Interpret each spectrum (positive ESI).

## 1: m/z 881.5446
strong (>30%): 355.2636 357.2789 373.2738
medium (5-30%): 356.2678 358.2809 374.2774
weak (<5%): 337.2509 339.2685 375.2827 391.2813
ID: Unknown. Observed at 5.3 min.

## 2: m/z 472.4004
strong (>30%): 472.3999 [C27H54NO5+ precursor]
medium (5-30%): 85.0292 [C4H5O2+] 144.1011 [C7H14NO2+] 255.1625 339.2510 395.3158 [C24H43O4+ (C3H11NO lost)]
weak (<5%): 149.1324 [C11H17+] 163.1486 [C12H19+] 241.1425 [C13H21O4+] 311.2236
ID: Lipid: CAR 20:0;O (C27H53NO5, [M+H]+). Only the carbons, unsaturation and extra oxygens of the chain are known. Observed at 6.0 min.

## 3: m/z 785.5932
strong (>30%): 357.2792 [C24H37O2+]
medium (5-30%): 339.2697 358.2828 375.2894 [C24H39O3+]
weak (<5%): 135.1170 321.2565 340.2707 359.2855 376.2924
ID: Ion formula C48H81O8+; adduct and structure open. Likely class: Steroids and steroid derivatives. Estimated probability 1.00. Observed at 5.7 min.
Structure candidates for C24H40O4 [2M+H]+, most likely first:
  Deoxycholic acid, CC(CCC(=O)O)C1CCC2C3CCC4CC(O)CCC4(C)C3CC(O)C12C (0.30)
  ChenoDeoxyCholic acid, CC(CCC(=O)O)C1CCC2C3C(O)CC4CC(O)CCC4(C)C3CCC12C (0.13)
  Hyodeoxycholic acid, CC(CCC(=O)O)C1CCC2C3CC(O)C4CC(O)CCC4(C)C3CCC12C (0.05)
  CC(CCC(=O)O)C1CCC2C3CCC4CC(O)CCC4(C)C3C(O)CC12C (0.04)
  1beta,3alpha-Dihydroxy-5beta-cholan-24-oic Acid, CC(CCC(=O)O)C1CCC2C3CCC4CC(O)CC(O)C4(C)C3CCC12C (0.03)
  none of these (0.45)

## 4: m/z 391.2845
strong (>30%): 145.1000 147.1174 [C11H15+] 159.1182 161.1323 [C12H17+] 201.1637 [C15H21+] 215.1779 309.2588 327.2687 [C23H35O+ (CH2O2 + H2O lost)] 337.2515 355.2631 [C24H35O2+ (2 H2O lost)]
ID: [M+H]+, C24H38O4, CC(CCC(=O)O)C1CCC2C3CCC4CC(O)CCC4(C)C3CC(=O)C12C, 12-Ketolithocholic acid [level 2]. (Lipids and lipid-like molecules / Steroids and steroid derivatives). Observed at 5.6 min.

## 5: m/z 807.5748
strong (>30%): 415.2822 [C24H40NaO4+]
medium (5-30%): 357.2789 [C24H37O2+] 416.2856 433.2927 [C24H42NaO5+]
weak (<5%): 358.2826 417.2893 434.2964 608.4194 608.9199 805.5289
ID: Ion formula C48H80NaO8+; adduct and structure open. Likely class: Steroids and steroid derivatives. Estimated probability 1.00. Observed at 6.1 min.

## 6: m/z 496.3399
strong (>30%): 184.0728 [C5H15NO4P+]
medium (5-30%): 104.1073 [C5H14NO+] 185.0774 313.2752 397.3133 496.3401 [C24H51NO7P+ precursor]
weak (<5%): 86.0988 124.9995 398.3130 478.3319
ID: LPC 16:0, C24H50NO7P, [M+H]+; lysophosphatidylcholine by its class-specific fragments. Observed at 6.6 min.

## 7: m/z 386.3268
strong (>30%): 85.0280 [C4H5O2+] 327.2539 [C19H35O4+ (C3H9N lost)] 386.3262 [C22H44NO4+ precursor]
medium (5-30%): 86.0336 144.1027 [C7H14NO2+] 161.1351 170.1132 328.2528 361.1967
ID: CAR 15:0, C22H43NO4, [M+H]+; acylcarnitine by its class-specific fragments. Branching and the place of the chain on the backbone are not determined. Observed at 6.2 min.

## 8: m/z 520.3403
strong (>30%): 184.0733 [C5H15NO4P+]
medium (5-30%): 104.1073 [C5H14NO+] 124.9993 [C2H6O4P+] 185.0757 520.3391 [C26H51NO7P+ precursor]
weak (<5%): 86.0970 [C5H12N+] 258.1110 337.2707 502.3305 [C26H49NO6P+ (H2O lost)] 517.3490
ID: Fragments are those of a lysophosphatidylcholine. Mass fits LPC 18:2, C26H50NO7P, as [M+H]+. Observed at 6.4 min.

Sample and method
Species: Acinonyx jubatus
Acquired on: maXis
Extract: 50% methanol
Treatment: beef-only diet
Material: feces
Method: C18 UHPLC, maXis Q-TOF, positive mode
Study: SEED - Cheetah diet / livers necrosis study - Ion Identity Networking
